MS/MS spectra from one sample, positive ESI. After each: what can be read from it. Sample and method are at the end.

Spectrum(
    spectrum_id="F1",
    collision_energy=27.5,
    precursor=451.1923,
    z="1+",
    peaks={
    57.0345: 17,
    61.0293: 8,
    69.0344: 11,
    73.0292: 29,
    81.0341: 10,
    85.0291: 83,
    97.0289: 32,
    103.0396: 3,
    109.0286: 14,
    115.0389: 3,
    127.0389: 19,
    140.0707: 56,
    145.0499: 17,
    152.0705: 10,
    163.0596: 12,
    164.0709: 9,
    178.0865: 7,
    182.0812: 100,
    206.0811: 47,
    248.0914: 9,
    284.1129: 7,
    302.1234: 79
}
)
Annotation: Ion C18H31N2O11+, likely [M+NH4]+ of C18H27NO11; structure open.
Fragment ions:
57.0345 = C3H5O+
61.0293 = C2H5O2+
69.0344 = C4H5O+
73.0292 = C3H5O2+
81.0341 = C5H5O+
85.0291 = C4H5O2+
97.0289 = C5H5O2+
109.0286 = C6H5O2+
127.0389 = C6H7O3+
140.0707 = C7H10NO2+
145.0499 = C6H9O4+
152.0705 = C8H10NO2+
163.0596 = C6H11O5+
164.0709 = C9H10NO2+
178.0865 = C10H12NO2+
182.0812 = C9H12NO3+
206.0811 = C11H12NO3+
248.0914 = C13H14NO4+
284.1129 = C13H18NO6+
302.1234 = C13H20NO7+

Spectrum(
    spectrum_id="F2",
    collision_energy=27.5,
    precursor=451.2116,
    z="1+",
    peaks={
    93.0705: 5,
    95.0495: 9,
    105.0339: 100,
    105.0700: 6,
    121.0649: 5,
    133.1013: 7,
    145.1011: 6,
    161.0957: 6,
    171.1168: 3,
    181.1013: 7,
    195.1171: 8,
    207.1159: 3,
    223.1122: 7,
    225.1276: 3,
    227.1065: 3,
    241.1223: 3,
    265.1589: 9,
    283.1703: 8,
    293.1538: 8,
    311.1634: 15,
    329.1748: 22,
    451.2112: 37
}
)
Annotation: The ion is C27H31O6+.
Fragment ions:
93.0705 = C7H9+
95.0495 = C6H7O+
105.0339 = C7H5O+
105.0700 = C8H9+
121.0649 = C8H9O+
133.1013 = C10H13+
145.1011 = C11H13+
161.0957 = C11H13O+
181.1013 = C14H13+
195.1171 = C15H15+
223.1122 = C16H15O+
265.1589 = C19H21O+
283.1703 = C19H23O2+
293.1538 = C20H21O2+
329.1748 = C20H25O4+
451.2112 = C27H31O6+ (precursor)

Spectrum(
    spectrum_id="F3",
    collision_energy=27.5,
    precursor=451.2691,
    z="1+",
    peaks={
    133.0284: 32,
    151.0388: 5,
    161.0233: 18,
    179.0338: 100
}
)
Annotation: Tentative composition C25H39O7+.
Fragment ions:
133.0284 = C8H5O2+
151.0388 = C8H7O3+
161.0233 = C9H5O3+
179.0338 = C9H7O4+

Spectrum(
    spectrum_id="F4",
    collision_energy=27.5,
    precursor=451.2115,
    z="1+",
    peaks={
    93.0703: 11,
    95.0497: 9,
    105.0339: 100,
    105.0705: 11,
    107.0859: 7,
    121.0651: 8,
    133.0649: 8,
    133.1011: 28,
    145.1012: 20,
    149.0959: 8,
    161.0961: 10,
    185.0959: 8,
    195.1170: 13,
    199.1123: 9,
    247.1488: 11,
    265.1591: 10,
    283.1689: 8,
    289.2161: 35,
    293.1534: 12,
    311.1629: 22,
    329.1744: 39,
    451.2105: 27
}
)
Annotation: The ion is C27H31O6+.
Fragment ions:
93.0703 = C7H9+
95.0497 = C6H7O+
105.0339 = C7H5O+
105.0705 = C8H9+
107.0859 = C8H11+
121.0651 = C8H9O+
133.0649 = C9H9O+
133.1011 = C10H13+
145.1012 = C11H13+
149.0959 = C10H13O+
161.0961 = C11H13O+
185.0959 = C13H13O+
195.1170 = C15H15+
199.1123 = C14H15O+
247.1488 = C19H19+
265.1591 = C19H21O+
283.1689 = C19H23O2+
293.1534 = C20H21O2+
329.1744 = C20H25O4+
451.2105 = C27H31O6+ (precursor)

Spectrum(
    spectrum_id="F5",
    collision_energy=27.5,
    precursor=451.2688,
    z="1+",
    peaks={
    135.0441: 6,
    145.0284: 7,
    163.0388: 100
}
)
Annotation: The ion is C25H39O7+.
Fragment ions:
135.0441 = C8H7O2+
145.0284 = C9H5O2+
163.0388 = C9H7O3+

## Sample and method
Source given for the study: Taxus wallichiana var. chinensis
MS platform: Q Exactive
Study: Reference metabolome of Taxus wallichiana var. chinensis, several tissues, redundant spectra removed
